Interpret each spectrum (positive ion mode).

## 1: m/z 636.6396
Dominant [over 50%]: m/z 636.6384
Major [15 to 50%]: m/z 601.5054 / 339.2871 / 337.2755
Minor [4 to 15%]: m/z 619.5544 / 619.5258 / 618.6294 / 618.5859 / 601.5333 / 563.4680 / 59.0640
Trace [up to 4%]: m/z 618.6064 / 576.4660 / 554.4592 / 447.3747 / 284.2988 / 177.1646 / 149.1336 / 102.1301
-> No confident match or formula. tR 488 s.

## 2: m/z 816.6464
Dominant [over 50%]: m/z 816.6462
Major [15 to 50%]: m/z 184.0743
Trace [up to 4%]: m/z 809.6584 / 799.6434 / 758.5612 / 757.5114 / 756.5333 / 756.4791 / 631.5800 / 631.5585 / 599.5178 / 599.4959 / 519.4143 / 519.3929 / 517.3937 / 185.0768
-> PC 38:1, C46H90NO8P, [M+H]+; phosphatidylcholine by its class-specific fragments. tR 489 s.
Assigned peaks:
  184.0743 C5H15NO4P+
  599.5178 C36H72O4P+
  816.6462 C46H91NO8P+ precursor

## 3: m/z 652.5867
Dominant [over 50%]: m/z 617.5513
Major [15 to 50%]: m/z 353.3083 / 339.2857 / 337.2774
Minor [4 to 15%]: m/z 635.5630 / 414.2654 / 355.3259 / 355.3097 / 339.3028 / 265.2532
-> Composition C40H78NO5+; not identified further. Confidence 1.00. tR 499 s.
Assigned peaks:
  265.2532 C18H33O+
  337.2774 C24H35N+•
  339.3028 C25H39+
  353.3083 C25H39N+•
  617.5513 C40H73O4+
  635.5630 C40H75O5+

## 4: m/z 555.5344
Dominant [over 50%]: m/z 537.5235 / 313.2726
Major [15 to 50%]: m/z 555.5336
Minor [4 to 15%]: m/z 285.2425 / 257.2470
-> Composition C35H71O4+; not identified further. Likely class: Glycerolipids. Confidence 1.00. tR 501 s.
Assigned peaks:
  257.2470 C16H33O2+
  285.2425 C17H33O3+
  313.2726 C19H37O3+
  537.5235 C35H69O3+
  555.5336 C35H71O4+ precursor

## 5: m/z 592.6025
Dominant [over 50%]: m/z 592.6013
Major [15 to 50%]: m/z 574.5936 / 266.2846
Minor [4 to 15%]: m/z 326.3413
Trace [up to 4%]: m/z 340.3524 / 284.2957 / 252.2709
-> Composition C39H78NO2+; not identified further. Confidence 1.00. tR 501 s.
Assigned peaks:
  266.2846 C18H36N+
  284.2957 C18H38NO+
  326.3413 C21H44NO+
  574.5936 C39H76NO+
  592.6013 C39H78NO2+ precursor

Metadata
Species: Homo sapiens
Sample: treatment: before acute exercise; method: QTOF positive mode; material: subcutaneous adipose tissue
Dataset: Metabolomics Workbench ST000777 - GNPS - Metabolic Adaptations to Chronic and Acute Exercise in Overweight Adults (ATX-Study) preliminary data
